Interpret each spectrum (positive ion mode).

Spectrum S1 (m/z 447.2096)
[60.0454,18] = C2H6NO+,[72.0816,100] = C4H10N+,[148.0609,11] = C5H10NO4+,[159.1133,23] = C7H15N2O2+,[183.0771,12] = C8H11N2O3+,[201.0875,9] = C8H13N2O4+,[254.1505,9] = C12H20N3O3+,[272.1615,8] = C12H22N3O4+,[282.1458,32] = C13H20N3O4+,[300.1564,22] = C13H22N3O5+
Which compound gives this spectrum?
Likely formula C18H30N4O9 ([M+H]+, ion C18H31N4O9+). Likely class: Carboxylic acids and derivatives. (p = 1.00). RT = 4.9 min.
Structure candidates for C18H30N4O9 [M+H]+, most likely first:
  CC(=O)NC(C)C(=O)NC(CO)C(=O)NC(C(=O)NC(CCC(=O)O)C(=O)O)C(C)C (in silico) (0.14)
  not listed (0.86)

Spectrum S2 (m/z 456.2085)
[85.0292,44] = C4H5O2+,[97.0291,18] = C5H5O2+,[97.0655,34] = C6H9O+,[99.0812,15] = C6H11O+,[115.0760,100] = C6H11O2+,[127.0397,18] = C6H7O3+,[128.0711,54],[145.0500,13] = C6H9O4+,[277.1288,56] = C12H21O7+,[332.1355,17]
Which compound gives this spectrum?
Composition C18H34NO12+; not identified further. (p = 0.99). RT = 4.9 min

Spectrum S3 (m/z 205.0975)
[85.0292,7],[118.0657,23] = C8H8N+ (C3H5NO2 lost),[132.0813,9] = C9H10N+ (C2H3NO2 lost),[144.0813,18] = C10H10N+ (CH3NO2 lost),[146.0604,92] = C9H8NO+ (C2H5NO lost),[147.0640,14],[159.0921,10] = C10H11N2+ (CH2O2 lost),[170.0605,6] = C11H8NO+ (H2O + NH3 lost),[188.0711,100] = C11H10NO2+ (NH3 lost),[189.0746,20]
Annotation?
Tryptophan, C11H12N2O2, [M+H]+, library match (level 2). SMILES NC(Cc1c[nH]c2ccccc12)C(=O)O Ambiguous: O=C(O)CNCc1c[nH]c2ccccc12 fits too. RT = 4.9 min

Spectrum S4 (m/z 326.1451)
[69.0344,25] = C4H5O+,[85.0292,98] = C4H5O2+,[87.0084,45] = C3H3O3+,[97.0292,30] = C5H5O2+,[98.9849,22],[105.0189,100] = C3H5O4+,[109.0290,25] = C6H5O2+,[127.0396,75] = C6H7O3+,[145.0500,34] = C6H9O4+,[231.0508,33] = C9H11O7+ (C3H13NO2 lost)
What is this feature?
Likely formula C12H20O9 ([M+NH4]+, ion C12H24NO9+). (p = 0.98). RT = 4.9 min.
Structure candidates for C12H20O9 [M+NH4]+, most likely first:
  CC(C)OC1OC(COC(=O)CC(=O)O)C(O)C(O)C1O (in silico) (0.15)
  CCCOC1OC(COC(=O)CC(=O)O)C(O)C(O)C1O (in silico) (0.07)
  not listed (0.78)

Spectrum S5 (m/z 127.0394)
[69.0344,12] = C4H5O+ (C2H2O2 lost),[81.0343,11] = C5H5O+ (CH2O2 lost),[82.0659,8],[85.0292,5] = C4H5O2+ (C2H2O lost),[97.0292,4] = C5H5O2+ (CH2O lost),[99.0447,4] = C5H7O2+ (CO lost),[109.0291,8] = C6H5O2+ (H2O lost),[109.0483,5],[110.0606,3],[127.0396,100] = C6H7O3+ precursor
What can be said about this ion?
Composition C6H7O3+; not identified further. (p = 0.98). RT = 4.9 min

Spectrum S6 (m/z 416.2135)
[70.0658,20],[72.0816,54],[85.0292,86] = C4H5O2+,[86.0972,100],[97.0293,21] = C5H5O2+,[127.0393,37] = C6H7O3+,[145.0501,71] = C6H9O4+,[163.0603,20] = C6H11O5+,[232.1295,16],[237.1335,18]
Annotation?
Composition C16H34NO11+; not identified further. (p = 0.99). RT = 5.0 min

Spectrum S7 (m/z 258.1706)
[58.0661,87] = C3H8N+,[69.0344,30] = C4H5O+,[73.0656,94] = C4H9O+,[81.0342,16] = C5H5O+,[81.0706,16] = C6H9+,[101.0604,100] = C5H9O2+,[107.0498,22] = C7H7O+,[123.1174,29] = C9H15+,[240.1237,16],[258.1717,99] = C13H24NO4+ precursor
What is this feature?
Composition C13H24NO4+; not identified further. (p = 0.99). RT = 5.0 min

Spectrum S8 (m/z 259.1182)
[69.0344,31] = C4H5O+,[72.0816,40],[73.0657,100] = C4H9O+,[81.0343,18] = C5H5O+,[99.0448,16] = C5H7O2+,[101.0604,94] = C5H9O2+,[107.0498,54] = C7H7O+,[128.0712,19],[154.0868,58],[259.1172,42] = C12H19O6+ precursor
Which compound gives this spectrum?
Composition C12H19O6+; not identified further. This ion alone may not settle the call. (p = 0.94). RT = 5.0 min

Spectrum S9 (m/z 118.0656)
[58.0659,2],[59.0738,3],[72.0815,4],[91.0550,11] = C7H7+ (HCN lost),[92.0585,1],[118.0657,100] = C8H8N+ precursor
Which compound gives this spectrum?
Composition C8H8N+; not identified further. (p = 0.98). RT = 5.0 min

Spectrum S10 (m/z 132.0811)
[86.0972,17],[87.1004,1],[91.0552,1] = C7H7+ (C2H3N lost),[105.0706,5] = C8H9+ (HCN lost),[115.0548,5] = C9H7+ (NH3 lost),[117.0579,17] = C8H7N+•,[118.0612,2],[130.0658,2],[132.0813,100] = C9H10N+ precursor
Annotation?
Composition C9H10N+; not identified further. (p = 1.00). RT = 5.0 min

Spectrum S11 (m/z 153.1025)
[108.0453,4] = C6H6NO+ (C2H7N lost),[110.0848,4],[122.0844,4],[123.0923,48] = C7H11N2+ (CH2O lost),[124.0954,5],[126.0555,4],[135.0921,48] = C8H11N2+ (H2O lost),[136.0759,3] = C8H10NO+ (NH3 lost),[136.0955,7],[153.1027,100] = C8H13N2O+ precursor
Which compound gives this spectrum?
Likely formula C8H12N2O ([M+H]+, ion C8H13N2O+). (p = 0.93). RT = 5.0 min.
Structure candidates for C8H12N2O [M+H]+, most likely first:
  2-(3,6-dimethylpyrazin-2-yl)ethanol, Cc1cnc(C)c(CCO)n1 (0.30)
  2-(5,6-dimethylpyrazin-2-yl)ethanol, Cc1ncc(CCO)nc1C (0.07)
  Cc1cnc(CCO)c(C)n1 (in silico) (0.06)
  not listed (0.57)

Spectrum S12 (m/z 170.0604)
[72.0453,9],[83.0863,2],[89.0717,12],[111.0449,2],[115.0548,22] = C9H7+ (C2HNO lost),[116.0584,3],[142.0656,19] = C10H8N+ (CO lost),[143.0694,4],[152.0711,4],[170.0606,100] = C11H8NO+ precursor
Which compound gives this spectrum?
Likely formula C11H7NO ([M+H]+, ion C11H8NO+). (p = 1.00). RT = 5.0 min

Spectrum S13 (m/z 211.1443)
[84.0815,8] = C5H10N+,[98.0607,5] = C5H8NO+,[120.0815,5] = C8H10N+ (C3H9NO2 lost),[137.0603,9] = C8H9O2+ (C3H10N2 lost),[148.1125,100] = C10H14N+ (CH5NO2 lost),[149.1161,15],[175.1235,67] = C11H15N2+ (2 H2O lost),[176.1269,13],[194.0819,8]
Annotation?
Composition C11H19N2O2+; not identified further. (p = 1.00). RT = 5.0 min

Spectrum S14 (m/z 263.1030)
[118.0658,20] = C8H8N+,[132.0813,17] = C9H10N+,[144.0813,18] = C10H10N+,[146.0605,79] = C9H8NO+,[147.0640,11],[188.0712,100] = C11H10NO2+ (C2H5NO2 lost),[189.0747,21],[205.0982,5] = C11H13N2O2+ (C2H2O2 lost),[217.0979,8] = C12H13N2O2+ (CH2O2 lost),[263.1032,8] = C13H15N2O4+ precursor
Annotation?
Likely formula C13H14N2O4 ([M+H]+, ion C13H15N2O4+). (p = 0.93). RT = 5.0 min.
Structure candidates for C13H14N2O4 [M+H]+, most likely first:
  2-(1H-indol-3-ylmethylamino)butanedioic acid, O=C(O)CC(NCc1c[nH]c2ccccc12)C(=O)O (0.25)
  not listed (0.75)

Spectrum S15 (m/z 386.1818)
[70.0660,15] = C4H8N+,[72.0816,54] = C4H10N+,[107.0498,100] = C7H7O+,[177.0545,14],[192.0662,19] = C10H10NO3+,[202.0869,13] = C12H12NO2+,[220.0974,94] = C12H14NO3+,[234.1134,19] = C13H16NO3+,[238.1081,30] = C12H16NO4+,[245.1290,19]
What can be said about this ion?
Composition C18H28NO8+; not identified further. (p = 0.95). RT = 5.0 min

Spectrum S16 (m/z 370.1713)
[81.0706,47] = C6H9+,[85.0292,80] = C4H5O2+,[103.0396,88] = C4H7O3+,[127.0396,100] = C6H7O3+,[127.0758,41] = C7H11O2+,[145.0500,55] = C6H9O4+,[145.0864,70] = C7H13O3+,[163.0606,70] = C6H11O5+,[173.0815,62] = C8H13O4+,[191.0920,43] = C8H15O5+
What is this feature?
Likely formula C14H24O10 ([M+NH4]+, ion C14H28NO10+). (p = 0.99). RT = 5.0 min

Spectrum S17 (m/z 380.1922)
[97.0291,11] = C5H5O2+,[154.1231,24] = C9H16NO+,[172.1336,28] = C9H18NO2+,[184.1337,16] = C10H18NO2+,[296.1501,22] = C15H22NO5+ (CH8O4 lost),[316.1763,25] = C15H26NO6+ (CH2O2 + H2O lost),[344.1713,25] = C16H26NO7+ (2 H2O lost),[362.1820,100] = C16H28NO8+ (H2O lost),[363.1863,20],[380.1916,20] = C16H30NO9+ precursor
Identity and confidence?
Likely formula C16H29NO9 ([M+H]+, ion C16H30NO9+). (p = 0.99). RT = 5.0 min

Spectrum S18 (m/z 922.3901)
[126.0556,27] = C6H8NO2+,[128.0711,87] = C6H10NO2+,[138.0554,92] = C7H8NO2+,[144.0659,22] = C6H10NO3+,[168.0660,25] = C8H10NO3+,[173.0926,88] = C7H13N2O3+,[262.1404,25] = C10H20N3O5+,[302.1360,26] = C12H20N3O6+,[719.3123,31],[922.3913,100] = C37H60N7O20+ precursor
What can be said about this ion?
[M+H]+ of C37H59N7O20: (NAG)(anNAM)-AemA, CC(=O)NC1C(OC2C3COC(O3)C(NC(C)=O)C2OC(C)C(=O)NC(C)C(=O)NC(CCC(=O)NC(CCCC(N)C(=O)O)C(=O)NC(C)C(=O)O)C(=O)O)OC(CO)C(O)C1O, or an isomer much like it. (p = 0.91). RT = 5.0 min.
Structure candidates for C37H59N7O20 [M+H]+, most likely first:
  (NAG)(anNAM)-AemA, CC(=O)NC1C(OC2C3COC(O3)C(NC(C)=O)C2OC(C)C(=O)NC(C)C(=O)NC(CCC(=O)NC(CCCC(N)C(=O)O)C(=O)NC(C)C(=O)O)C(=O)O)OC(CO)C(O)C1O (0.24)
  CC(=O)NC1C(OC2C3COC(O3)C(NC(C)=O)C2OC(C)C(=O)NC(C)C(=O)NC(CCC(=O)O)C(=O)NC(CCCC(N)C(=O)O)C(=O)NC(C)C(=O)O)OC(CO)C(O)C1O (0.04)
  not listed (0.72)

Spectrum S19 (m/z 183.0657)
[81.0706,21] = C6H9+,[95.0498,7] = C6H7O+ (C3H4O3 lost),[109.0654,12] = C7H9O+ (C2H2O3 lost),[123.0808,6],[137.0601,100] = C8H9O2+ (CH2O2 lost),[138.0637,12],[138.0916,10],[165.1030,9],[166.0865,12],[183.0651,7] = C9H11O4+ precursor
Annotation?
Likely formula C9H10O4 ([M+H]+, ion C9H11O4+). (p = 0.97). RT = 5.0 min

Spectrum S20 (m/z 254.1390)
[81.0343,9] = C5H5O+,[86.0972,68] = C5H12N+,[98.0607,15] = C5H8NO+,[98.9849,11],[111.0444,9] = C6H7O2+,[123.0446,100] = C7H7O2+,[124.0478,9],[132.1025,68] = C6H14NO2+,[194.0816,11] = C10H12NO3+ (C3H8O lost),[236.0920,9]
What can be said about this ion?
Likely formula C13H19NO4 ([M+H]+, ion C13H20NO4+). Likely class: Carboxylic acids and derivatives. (p = 0.99). RT = 5.0 min

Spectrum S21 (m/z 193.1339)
[98.0608,32] = C5H8NO+ (C6H9N lost),[105.0705,14] = C8H9+ (C3H8N2O lost),[133.0654,15] = C9H9O+ (C2H8N2 lost),[135.0445,18],[148.0760,21] = C9H10NO+ (C2H7N lost),[148.1125,100] = C10H14N+ (CH3NO lost),[161.0602,15],[166.0865,17],[175.1235,61] = C11H15N2+ (H2O lost),[176.0709,24]
What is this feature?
Composition C11H17N2O+; not identified further. (p = 0.99). RT = 5.0 min

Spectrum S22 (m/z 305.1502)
[74.0609,50] = C3H8NO+,[107.0498,48] = C7H7O+,[136.0761,59] = C8H10NO+,[164.0709,27] = C9H10NO2+,[180.1025,23] = C10H14NO2+,[241.1348,19] = C15H17N2O+ (CH2O2 + H2O lost),[269.1290,25] = C16H17N2O2+ (2 H2O lost),[287.1396,22] = C16H19N2O3+ (H2O lost),[288.1364,20],[305.1498,100] = C16H21N2O4+ precursor
What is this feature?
Composition C16H21N2O4+; not identified further. (p = 0.99). RT = 5.0 min

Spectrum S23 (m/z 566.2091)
[69.0345,25] = C4H5O+,[85.0290,32] = C4H5O2+,[101.0241,55] = C4H5O3+,[107.0498,54] = C7H7O+,[119.0343,21] = C4H7O4+,[127.0395,50] = C6H7O3+,[188.0715,35] = C11H10NO2+,[205.0975,22],[245.0662,100] = C10H13O7+,[263.0764,17]
What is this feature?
Composition C23H36NO15+; not identified further. (p = 1.00). RT = 5.1 min

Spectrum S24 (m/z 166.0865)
[84.9604,25],[93.0706,63] = C7H9+ (C2H3NO2 lost),[107.0862,33] = C8H11+ (CHNO2 lost),[111.0446,82] = C6H7O2+ (C3H5N lost),[111.0810,26] = C7H11O+ (C2HNO lost),[120.0813,100] = C8H10N+ (CH2O2 lost),[121.0652,47] = C8H9O+ (CH3NO lost),[139.0759,36] = C8H11O2+ (HCN lost),[149.0714,35],[166.0866,57] = C9H12NO2+ precursor
What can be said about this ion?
Composition C9H12NO2+; not identified further. (p = 1.00). RT = 5.1 min

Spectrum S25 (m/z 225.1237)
[125.0602,8] = C7H9O2+,[127.0507,7] = C5H7N2O2+ (C6H10O lost),[161.1077,66] = C10H13N2+ (CH2O2 + H2O lost),[162.1113,10],[163.1122,15],[207.1134,100] = C11H15N2O2+ (H2O lost),[208.1164,16],[225.1241,22] = C11H17N2O3+ precursor
What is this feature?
Likely formula C11H16N2O3 ([M+H]+, ion C11H17N2O3+). (p = 0.88). RT = 5.1 min

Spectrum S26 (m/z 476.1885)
[84.0451,13],[126.0555,20] = C6H8NO2+,[138.0554,100] = C7H8NO2+,[144.0660,26] = C6H10NO3+,[148.0609,36] = C5H10NO4+,[168.0660,18] = C8H10NO3+,[186.0767,17] = C8H12NO4+,[291.1194,18],[301.1403,16] = C13H21N2O6+,[329.1352,38] = C14H21N2O7+
Identity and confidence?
Tentative: (anNAM)-Ae (C19H29N3O11, [M+H]+), CC(=O)NC1C2OCC(O2)C(O)C1OC(C)C(=O)NC(C)C(=O)NC(CCC(=O)O)C(=O)O, or a close isomer. RT = 5.1 min

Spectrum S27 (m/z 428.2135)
[69.0343,10] = C4H5O+,[69.0707,21] = C5H9+,[84.0815,8],[85.0292,100] = C4H5O2+,[97.0291,17] = C5H5O2+,[127.0394,30] = C6H7O3+,[145.0499,55] = C6H9O4+,[163.0605,31] = C6H11O5+,[231.1228,6],[325.1138,27] = C12H21O10+
Identity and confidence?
Likely formula C17H30O11 ([M+NH4]+, ion C17H34NO11+). (p = 0.98). RT = 5.1 min.
Structure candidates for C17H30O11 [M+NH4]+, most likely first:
  CC(C)=CCOC1OC(COC2OC(CO)C(O)C(O)C2O)C(O)C(O)C1O (0.35)
  Lentztrehalose B, CC(C)=CCOC1C(CO)OC(OC2OC(CO)C(O)C(O)C2O)C(O)C1O (0.03)
  not listed (0.62)

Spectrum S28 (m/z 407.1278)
[92.0172,26] = C2H6NOS+,[107.0498,86] = C7H7O+,[112.0398,8] = C5H6NO2+,[130.0504,78] = C5H8NO3+,[142.0656,11] = C10H8N+,[177.0335,26],[178.0173,34] = C5H8NO4S+,[195.0440,100] = C5H11N2O4S+,[301.0859,36] = C12H17N2O5S+,[407.1266,8] = C19H23N2O6S+ precursor
Which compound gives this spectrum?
Likely formula C19H22N2O6S ([M+H]+, ion C19H23N2O6S+). Likely class: Carboxylic acids and derivatives. (p = 0.94). RT = 5.1 min

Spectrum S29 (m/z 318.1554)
[85.0292,100] = C4H5O2+,[97.0291,28] = C5H5O2+,[121.0654,92] = C8H9O+,[127.0396,31] = C6H7O3+,[136.0761,38],[145.0500,47] = C6H9O4+,[164.0710,28] = C9H10NO2+,[255.1135,74],[283.1089,21],[301.1191,32]
What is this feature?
Composition C14H24NO7+; not identified further. (p = 1.00). RT = 5.1 min

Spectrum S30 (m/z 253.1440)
[79.0550,18] = C6H7+,[81.0707,100] = C6H9+,[83.0499,8] = C5H7O+,[91.0549,9] = C7H7+,[101.0603,9] = C5H9O2+,[109.0654,88] = C7H9O+,[110.0688,8],[208.0433,69],[235.1333,9] = C14H19O3+ (H2O lost),[253.1445,20] = C14H21O4+ precursor
Annotation?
Composition C14H21O4+; not identified further. (p = 1.00). RT = 5.1 min

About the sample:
Organism: Cyrtopodium glutiniferum
Acquired on: Q Exactive Plus
Preparation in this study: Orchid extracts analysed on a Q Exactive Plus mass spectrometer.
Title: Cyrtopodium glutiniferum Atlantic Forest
